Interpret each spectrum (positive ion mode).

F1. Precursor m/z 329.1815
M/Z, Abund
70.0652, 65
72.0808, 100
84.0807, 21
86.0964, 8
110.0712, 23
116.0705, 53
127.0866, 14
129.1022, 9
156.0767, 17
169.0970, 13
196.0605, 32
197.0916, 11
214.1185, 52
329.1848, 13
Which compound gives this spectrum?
Ion formula C14H25N4O5+; adduct and structure open. Estimated probability 1.00. Eluted at 35 s.
Assigned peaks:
  70.0652: C4H8N+
  72.0808: C4H10N+
  84.0807: C5H10N+
  86.0964: C5H12N+
  110.0712: C5H8N3+
  116.0705: C5H10NO2+
  127.0866: C6H11N2O+
  129.1022: C6H13N2O+
  156.0767: C6H10N3O2+
  169.0970: C8H13N2O2+
  196.0605: C9H10NO4+
  197.0916: C9H13N2O3+
  214.1185: C9H16N3O3+
  329.1848: C14H25N4O5+ precursor

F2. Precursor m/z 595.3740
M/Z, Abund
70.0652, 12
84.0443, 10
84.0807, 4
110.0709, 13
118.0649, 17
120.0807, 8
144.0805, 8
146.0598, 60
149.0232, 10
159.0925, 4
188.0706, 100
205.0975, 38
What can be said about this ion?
Ion formula C35H51N2O6+; adduct and structure open. Estimated probability 0.99. Eluted at 61 s.
Assigned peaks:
  70.0652: C4H8N+
  84.0443: C4H6NO+
  84.0807: C5H10N+
  118.0649: C8H8N+
  120.0807: C8H10N+
  144.0805: C10H10N+
  146.0598: C9H8NO+
  149.0232: C8H5O3+
  159.0925: C10H11N2+
  188.0706: C11H10NO2+
  205.0975: C11H13N2O2+

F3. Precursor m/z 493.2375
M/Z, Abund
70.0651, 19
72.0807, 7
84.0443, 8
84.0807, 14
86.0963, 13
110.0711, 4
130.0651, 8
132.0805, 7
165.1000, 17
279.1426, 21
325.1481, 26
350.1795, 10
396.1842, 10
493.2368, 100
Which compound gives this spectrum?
Likely formula C20H34N6O7 ([M+Na]+, ion C20H34N6NaO7+). Estimated probability 0.92. Eluted at 85 s.
Assigned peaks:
  70.0651: C4H8N+
  72.0807: C4H10N+
  84.0443: C4H6NO+
  84.0807: C5H10N+
  86.0963: C5H12N+
  110.0711: C5H8N3+
  130.0651: C9H8N+
  132.0805: C9H10N+
  165.1000: C7H14N2NaO+
  325.1481: C12H22N4NaO5+
  350.1795: C14H25N5NaO4+
  396.1842: C15H27N5NaO6+ (C5H7NO lost)
  493.2368: C20H34N6NaO7+ precursor

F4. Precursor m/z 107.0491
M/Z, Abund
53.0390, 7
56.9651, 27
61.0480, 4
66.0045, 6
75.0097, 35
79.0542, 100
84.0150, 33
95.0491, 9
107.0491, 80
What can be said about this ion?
Ion formula C7H7O+; adduct and structure open. Estimated probability 1.00. Eluted at 45 s.
Assigned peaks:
  53.0390: C4H5+ (C3H2O lost)
  79.0542: C6H7+ (CO lost)

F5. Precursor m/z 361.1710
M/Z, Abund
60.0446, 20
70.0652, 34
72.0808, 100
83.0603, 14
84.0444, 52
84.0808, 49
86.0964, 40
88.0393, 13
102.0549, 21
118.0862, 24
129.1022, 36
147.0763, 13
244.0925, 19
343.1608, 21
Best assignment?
Likely formula C14H24N4O7 ([M+H]+, ion C14H25N4O7+). Estimated probability 0.98. Eluted at 34 s.
Assigned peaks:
  60.0446: C2H6NO+
  70.0652: C4H8N+
  72.0808: C4H10N+
  83.0603: C4H7N2+
  84.0444: C4H6NO+
  84.0808: C5H10N+
  86.0964: C5H12N+
  88.0393: C3H6NO2+
  102.0549: C4H8NO2+
  118.0862: C5H12NO2+
  129.1022: C6H13N2O+
  147.0763: C5H11N2O3+
  244.0925: C9H14N3O5+
  343.1608: C14H23N4O6+ (H2O lost)

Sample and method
Acquired on: Q Exactive
Method: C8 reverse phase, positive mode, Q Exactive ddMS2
Run type: pooled QC
Data set: Mice GIMap Small-Intestine Positive
Accession: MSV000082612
